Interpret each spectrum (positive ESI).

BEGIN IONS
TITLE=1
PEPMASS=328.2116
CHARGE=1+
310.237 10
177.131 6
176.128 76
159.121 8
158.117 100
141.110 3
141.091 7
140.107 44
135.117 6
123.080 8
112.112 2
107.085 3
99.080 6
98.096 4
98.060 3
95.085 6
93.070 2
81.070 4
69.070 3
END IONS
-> Ion formula C17H30NO5+; adduct and structure open. tR 14.5 min.
Annotated peaks: m/z 176.128 C8H18NO3+; m/z 158.117 C8H16NO2+; m/z 141.091 C8H13O2+; m/z 140.107 C8H14NO+; m/z 135.117 C10H15+; m/z 123.080 C8H11O+; m/z 99.080 C6H11O+; m/z 98.096 C6H12N+; m/z 95.085 C7H11+; m/z 81.070 C6H9+

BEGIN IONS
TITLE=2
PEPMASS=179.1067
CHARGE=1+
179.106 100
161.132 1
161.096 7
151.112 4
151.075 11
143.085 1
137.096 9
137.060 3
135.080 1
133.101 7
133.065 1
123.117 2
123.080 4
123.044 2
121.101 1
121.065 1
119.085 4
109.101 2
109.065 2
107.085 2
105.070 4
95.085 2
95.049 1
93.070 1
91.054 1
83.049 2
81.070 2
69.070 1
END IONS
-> Ion formula C11H15O2+; adduct and structure open. Class: Organooxygen compounds. tR 14.8 min.
Annotated peaks: m/z 179.106 C11H15O2+ precursor; m/z 161.096 C11H13O+; m/z 151.112 C10H15O+; m/z 151.075 C9H11O2+; m/z 143.085 C11H11+; m/z 137.096 C9H13O+; m/z 137.060 C8H9O2+; m/z 135.080 C9H11O+; m/z 133.101 C10H13+; m/z 133.065 C9H9O+; m/z 123.117 C9H15+; m/z 123.080 C8H11O+; m/z 123.044 C7H7O2+; m/z 121.101 C9H13+; m/z 121.065 C8H9O+; m/z 119.085 C9H11+; m/z 109.101 C8H13+; m/z 109.065 C7H9O+; m/z 107.085 C8H11+; m/z 105.070 C8H9+; m/z 95.085 C7H11+; m/z 95.049 C6H7O+; m/z 93.070 C7H9+; m/z 91.054 C7H7+; m/z 83.049 C5H7O+; m/z 81.070 C6H9+; m/z 69.070 C5H9+

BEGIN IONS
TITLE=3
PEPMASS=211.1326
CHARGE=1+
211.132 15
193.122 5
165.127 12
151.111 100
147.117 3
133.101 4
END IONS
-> C12H19O3+; most likely C12H18O3 as [M+H]+. No structure assigned. tR 15.7 min.
Annotated peaks: m/z 211.132 C12H19O3+ precursor; m/z 193.122 C12H17O2+; m/z 165.127 C11H17O+; m/z 151.111 C10H15O+; m/z 133.101 C10H13+
Possible structures for C12H18O3 [M+H]+ (probability): Jasmonic acid, CCC=CCC1C(=O)CCC1CC(=O)O, p=18%; CCCc1oc(CCC(=O)O)c(C)c1C (in silico), p=9%; other, p=73%

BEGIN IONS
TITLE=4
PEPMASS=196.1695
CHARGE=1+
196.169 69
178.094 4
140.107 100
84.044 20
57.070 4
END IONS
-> Ion formula C12H22NO+; adduct and structure open. tR 14.6 min.
Annotated peaks: m/z 196.169 C12H22NO+ precursor; m/z 140.107 C8H14NO+; m/z 84.044 C4H6NO+

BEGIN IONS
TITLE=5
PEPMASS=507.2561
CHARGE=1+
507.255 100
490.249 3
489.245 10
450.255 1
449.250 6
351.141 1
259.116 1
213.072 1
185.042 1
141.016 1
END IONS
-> C25H40NaO9+; most likely C25H40O9 as [M+Na]+. No structure assigned. tR 15.1 min.
Annotated peaks: m/z 507.255 C25H40NaO9+ precursor; m/z 489.245 C25H38NaO8+; m/z 449.250 C23H38NaO7+; m/z 351.141 C16H24NaO7+; m/z 213.072 C8H14NaO5+; m/z 185.042 C6H10NaO5+; m/z 141.016 C4H6NaO4+

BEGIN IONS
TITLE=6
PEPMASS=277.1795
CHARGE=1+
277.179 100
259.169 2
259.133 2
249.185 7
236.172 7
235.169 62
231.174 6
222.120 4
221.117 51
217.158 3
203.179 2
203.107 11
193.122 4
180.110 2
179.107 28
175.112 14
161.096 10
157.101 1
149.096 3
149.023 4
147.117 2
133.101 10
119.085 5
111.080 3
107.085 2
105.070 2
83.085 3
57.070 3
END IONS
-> Ion formula C17H25O3+; adduct and structure open. tR 14.9 min.
Annotated peaks: m/z 277.179 C17H25O3+ precursor; m/z 249.185 C16H25O2+; m/z 235.169 C15H23O2+; m/z 231.174 C16H23O+; m/z 221.117 C13H17O3+; m/z 217.158 C15H21O+; m/z 203.107 C13H15O2+; m/z 193.122 C12H17O2+; m/z 179.107 C11H15O2+; m/z 175.112 C12H15O+; m/z 161.096 C11H13O+; m/z 149.096 C10H13O+; m/z 149.023 C8H5O3+; m/z 133.101 C10H13+; m/z 119.085 C9H11+; m/z 111.080 C7H11O+; m/z 83.085 C6H11+; m/z 57.070 C4H9+

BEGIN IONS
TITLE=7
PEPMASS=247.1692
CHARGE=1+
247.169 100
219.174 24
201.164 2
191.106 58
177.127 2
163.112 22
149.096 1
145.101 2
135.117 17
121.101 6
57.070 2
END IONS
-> Ion formula C16H23O2+; adduct and structure open. tR 15.5 min.
Annotated peaks: m/z 247.169 C16H23O2+ precursor; m/z 219.174 C15H23O+; m/z 191.106 C12H15O2+; m/z 163.112 C11H15O+; m/z 135.117 C10H15+; m/z 121.101 C9H13+

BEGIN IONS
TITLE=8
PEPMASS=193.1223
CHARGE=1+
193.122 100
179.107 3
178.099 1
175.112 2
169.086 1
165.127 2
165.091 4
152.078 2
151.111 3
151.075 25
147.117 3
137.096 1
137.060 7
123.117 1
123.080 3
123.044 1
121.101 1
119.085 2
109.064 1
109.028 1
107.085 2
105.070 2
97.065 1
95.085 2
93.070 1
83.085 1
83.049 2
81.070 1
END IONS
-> Ion formula C12H17O2+; adduct and structure open. tR 14.8 min.
Annotated peaks: m/z 193.122 C12H17O2+ precursor; m/z 179.107 C11H15O2+; m/z 175.112 C12H15O+; m/z 165.127 C11H17O+; m/z 165.091 C10H13O2+; m/z 151.111 C10H15O+; m/z 151.075 C9H11O2+; m/z 147.117 C11H15+; m/z 137.096 C9H13O+; m/z 137.060 C8H9O2+; m/z 123.080 C8H11O+; m/z 123.044 C7H7O2+; m/z 119.085 C9H11+; m/z 109.064 C7H9O+; m/z 107.085 C8H11+; m/z 105.070 C8H9+; m/z 95.085 C7H11+; m/z 93.070 C7H9+; m/z 83.085 C6H11+; m/z 83.049 C5H7O+

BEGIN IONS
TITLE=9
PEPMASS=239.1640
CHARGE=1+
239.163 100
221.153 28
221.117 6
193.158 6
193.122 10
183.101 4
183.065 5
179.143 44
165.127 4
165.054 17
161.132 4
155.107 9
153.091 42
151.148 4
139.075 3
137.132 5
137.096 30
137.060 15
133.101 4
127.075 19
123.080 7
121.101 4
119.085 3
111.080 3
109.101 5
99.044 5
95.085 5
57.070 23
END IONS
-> Ion formula C14H23O3+; adduct and structure open. tR 15.1 min.
Annotated peaks: m/z 239.163 C14H23O3+ precursor; m/z 221.153 C14H21O2+; m/z 193.158 C13H21O+; m/z 193.122 C12H17O2+; m/z 183.101 C10H15O3+; m/z 179.143 C12H19O+; m/z 165.127 C11H17O+; m/z 161.132 C12H17+; m/z 155.107 C9H15O2+; m/z 153.091 C9H13O2+; m/z 151.148 C11H19+; m/z 139.075 C8H11O2+; m/z 137.132 C10H17+; m/z 137.096 C9H13O+; m/z 137.060 C8H9O2+; m/z 133.101 C10H13+; m/z 127.075 C7H11O2+; m/z 123.080 C8H11O+; m/z 121.101 C9H13+; m/z 119.085 C9H11+; m/z 111.080 C7H11O+; m/z 109.101 C8H13+; m/z 99.044 C5H7O2+; m/z 95.085 C7H11+; m/z 57.070 C4H9+

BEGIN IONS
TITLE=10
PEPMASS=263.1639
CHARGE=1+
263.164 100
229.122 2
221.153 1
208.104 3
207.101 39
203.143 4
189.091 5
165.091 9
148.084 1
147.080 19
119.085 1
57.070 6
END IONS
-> Ion formula C16H23O3+; adduct and structure open. tR 15.6 min.
Annotated peaks: m/z 263.164 C16H23O3+ precursor; m/z 229.122 C15H17O2+; m/z 207.101 C12H15O3+; m/z 203.143 C14H19O+; m/z 189.091 C12H13O2+; m/z 165.091 C10H13O2+; m/z 147.080 C10H11O+; m/z 57.070 C4H9+

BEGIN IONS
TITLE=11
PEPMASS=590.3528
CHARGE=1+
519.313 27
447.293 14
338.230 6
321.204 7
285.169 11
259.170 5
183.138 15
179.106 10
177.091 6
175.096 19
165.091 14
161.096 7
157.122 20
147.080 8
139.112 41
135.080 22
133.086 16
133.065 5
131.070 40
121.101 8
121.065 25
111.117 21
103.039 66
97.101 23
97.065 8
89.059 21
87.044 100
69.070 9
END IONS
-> C29H52NO11+; most likely C29H48O11 as [M+NH4]+. No structure assigned. tR 15.3 min.
Annotated peaks: m/z 447.293 C23H43O8+; m/z 285.169 C15H25O5+; m/z 259.170 C17H23O2+; m/z 183.138 C11H19O2+; m/z 179.106 C11H15O2+; m/z 177.091 C11H13O2+; m/z 175.096 C8H15O4+; m/z 165.091 C10H13O2+; m/z 161.096 C11H13O+; m/z 157.122 C9H17O2+; m/z 147.080 C10H11O+; m/z 139.112 C9H15O+; m/z 135.080 C9H11O+; m/z 133.086 C6H13O3+; m/z 133.065 C9H9O+; m/z 131.070 C6H11O3+; m/z 121.101 C9H13+; m/z 121.065 C8H9O+; m/z 111.117 C8H15+; m/z 103.039 C4H7O3+; m/z 97.101 C7H13+; m/z 97.065 C6H9O+; m/z 89.059 C4H9O2+; m/z 87.044 C4H7O2+; m/z 69.070 C5H9+

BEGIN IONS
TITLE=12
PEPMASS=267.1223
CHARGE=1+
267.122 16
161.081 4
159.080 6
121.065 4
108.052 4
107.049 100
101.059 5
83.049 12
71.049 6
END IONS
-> Ion formula C14H19O5+; adduct and structure open. tR 15.5 min.
Annotated peaks: m/z 267.122 C14H19O5+ precursor; m/z 161.081 C7H13O4+; m/z 159.080 C11H11O+; m/z 107.049 C7H7O+; m/z 101.059 C5H9O2+; m/z 83.049 C5H7O+; m/z 71.049 C4H7O+

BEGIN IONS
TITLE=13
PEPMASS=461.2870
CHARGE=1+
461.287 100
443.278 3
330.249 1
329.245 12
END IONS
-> Ion formula C25H42NaO6+; adduct and structure open. tR 15.5 min.
Annotated peaks: m/z 461.287 C25H42NaO6+ precursor; m/z 443.278 C25H40NaO5+; m/z 329.245 C20H34NaO2+

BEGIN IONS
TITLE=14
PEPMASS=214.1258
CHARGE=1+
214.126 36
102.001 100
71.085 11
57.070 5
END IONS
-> Best structure, with high confidence: Octhilinone, CCCCCCCCn1sccc1=O (C11H19NOS, [M+H]+). tR 15.2 min.
Annotated peaks: m/z 214.126 C11H20NOS+ precursor; m/z 102.001 C3H4NOS+; m/z 71.085 C5H11+; m/z 57.070 C4H9+
Possible structures for C11H19NOS [M+H]+ (probability): Octhilinone, CCCCCCCCn1sccc1=O, p=97%; other, p=3%

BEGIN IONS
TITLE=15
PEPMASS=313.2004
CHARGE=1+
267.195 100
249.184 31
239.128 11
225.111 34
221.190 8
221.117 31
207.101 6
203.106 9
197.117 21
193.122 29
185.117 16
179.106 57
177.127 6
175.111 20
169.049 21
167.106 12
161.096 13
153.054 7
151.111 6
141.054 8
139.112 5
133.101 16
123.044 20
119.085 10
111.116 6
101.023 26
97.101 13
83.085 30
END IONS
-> Ion formula C17H29O5+; adduct and structure open. tR 15.8 min.
Annotated peaks: m/z 267.195 C16H27O3+; m/z 249.184 C16H25O2+; m/z 239.128 C13H19O4+; m/z 225.111 C12H17O4+; m/z 221.190 C15H25O+; m/z 197.117 C11H17O3+; m/z 193.122 C12H17O2+; m/z 185.117 C10H17O3+; m/z 179.106 C11H15O2+; m/z 177.127 C12H17O+; m/z 169.049 C8H9O4+; m/z 167.106 C10H15O2+; m/z 161.096 C11H13O+; m/z 153.054 C8H9O3+; m/z 151.111 C10H15O+; m/z 141.054 C7H9O3+; m/z 139.112 C9H15O+; m/z 133.101 C10H13+; m/z 123.044 C7H7O2+; m/z 119.085 C9H11+; m/z 111.116 C8H15+; m/z 101.023 C4H5O3+; m/z 97.101 C7H13+; m/z 83.085 C6H11+

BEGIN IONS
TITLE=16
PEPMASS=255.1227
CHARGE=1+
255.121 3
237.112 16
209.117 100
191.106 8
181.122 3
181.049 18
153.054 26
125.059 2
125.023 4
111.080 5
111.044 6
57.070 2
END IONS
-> C13H19O5+; most likely C13H18O5 as [M+H]+. No structure assigned. tR 14.9 min.
Annotated peaks: m/z 255.121 C13H19O5+ precursor; m/z 237.112 C13H17O4+; m/z 209.117 C12H17O3+; m/z 191.106 C12H15O2+; m/z 181.049 C9H9O4+; m/z 153.054 C8H9O3+; m/z 111.080 C7H11O+; m/z 111.044 C6H7O2+
Possible structures for C13H18O5 [M+H]+ (probability): CC(=O)C(CC(=O)O)C1=C(O)CC(C)(C)CC1=O, p=26%; CC1(C)CC(=O)C(=C(O)CCCC(=O)O)C(=O)C1, p=22%; CC1(C)CC2(C)CC(=O)C1C(C(=O)O)C2C(=O)O, p=9%; other, p=43%

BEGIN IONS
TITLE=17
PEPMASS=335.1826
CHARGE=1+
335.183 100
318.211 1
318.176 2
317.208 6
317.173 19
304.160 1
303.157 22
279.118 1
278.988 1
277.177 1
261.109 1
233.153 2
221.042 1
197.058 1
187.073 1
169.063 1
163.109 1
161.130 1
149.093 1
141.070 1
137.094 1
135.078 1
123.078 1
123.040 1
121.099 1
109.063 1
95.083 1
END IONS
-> C17H28NaO5+; most likely C17H28O5 as [M+Na]+. No structure assigned. tR 15.1 min.
Annotated peaks: m/z 335.183 C17H28NaO5+ precursor; m/z 317.173 C17H26NaO4+; m/z 303.157 C16H24NaO4+; m/z 233.153 C15H21O2+; m/z 141.070 C11H9+

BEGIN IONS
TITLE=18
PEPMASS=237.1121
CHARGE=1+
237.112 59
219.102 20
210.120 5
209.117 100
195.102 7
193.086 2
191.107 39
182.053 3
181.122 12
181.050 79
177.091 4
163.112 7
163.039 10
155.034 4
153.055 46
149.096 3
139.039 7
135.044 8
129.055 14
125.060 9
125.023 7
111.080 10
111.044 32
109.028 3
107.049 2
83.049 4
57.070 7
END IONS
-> Ion formula C13H17O4+; adduct and structure open. tR 14.9 min.
Annotated peaks: m/z 237.112 C13H17O4+ precursor; m/z 219.102 C13H15O3+; m/z 209.117 C12H17O3+; m/z 195.102 C11H15O3+; m/z 191.107 C12H15O2+; m/z 181.122 C11H17O2+; m/z 181.050 C9H9O4+; m/z 163.112 C11H15O+; m/z 163.039 C9H7O3+; m/z 155.034 C7H7O4+; m/z 153.055 C8H9O3+; m/z 139.039 C7H7O3+; m/z 135.044 C8H7O2+; m/z 129.055 C6H9O3+; m/z 125.060 C7H9O2+; m/z 125.023 C6H5O3+; m/z 111.080 C7H11O+; m/z 111.044 C6H7O2+; m/z 57.070 C4H9+

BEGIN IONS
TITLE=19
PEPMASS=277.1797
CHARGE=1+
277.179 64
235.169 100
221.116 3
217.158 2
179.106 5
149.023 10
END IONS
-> Ion formula C17H25O3+; adduct and structure open. tR 15.7 min.
Annotated peaks: m/z 277.179 C17H25O3+ precursor; m/z 235.169 C15H23O2+; m/z 179.106 C11H15O2+; m/z 149.023 C8H5O3+

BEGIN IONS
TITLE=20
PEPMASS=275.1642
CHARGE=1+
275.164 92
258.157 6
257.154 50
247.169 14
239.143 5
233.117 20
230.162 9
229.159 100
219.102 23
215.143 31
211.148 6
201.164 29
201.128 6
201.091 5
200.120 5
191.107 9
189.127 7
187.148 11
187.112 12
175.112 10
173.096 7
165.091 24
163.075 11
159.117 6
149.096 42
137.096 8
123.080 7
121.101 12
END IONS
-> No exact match. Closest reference: Terrecyclic Acid, C=C1C(=O)CC2C3CCC(C(=O)O)C12CC3(C)C ([M+H]+ 249.1485), shifted by +26.0157 (+C2H2). That gives C17H22O3 ([M+H]+). The formula is firmer than the structure. tR 14.5 min.
Annotated peaks: m/z 275.164 C17H23O3+ precursor; m/z 257.154 C17H21O2+; m/z 247.169 C16H23O2+; m/z 239.143 C17H19O+; m/z 229.159 C16H21O+; m/z 219.102 C13H15O3+; m/z 215.143 C15H19O+; m/z 211.148 C16H19+; m/z 201.164 C15H21+; m/z 201.128 C14H17O+; m/z 201.091 C13H13O2+; m/z 191.107 C12H15O2+; m/z 189.127 C13H17O+; m/z 187.148 C14H19+; m/z 187.112 C13H15O+; m/z 175.112 C12H15O+; m/z 173.096 C12H13O+; m/z 165.091 C10H13O2+; m/z 159.117 C12H15+; m/z 149.096 C10H13O+; m/z 123.080 C8H11O+; m/z 121.101 C9H13+

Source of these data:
Sample origin: Ostreopsis
Acquired on: LTQ Orbitrap Elite
Study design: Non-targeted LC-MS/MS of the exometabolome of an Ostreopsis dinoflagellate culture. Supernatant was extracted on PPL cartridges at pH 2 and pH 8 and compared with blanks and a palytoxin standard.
Material: culture supernatant
Extract: PPL solid phase extraction at pH 8
Study: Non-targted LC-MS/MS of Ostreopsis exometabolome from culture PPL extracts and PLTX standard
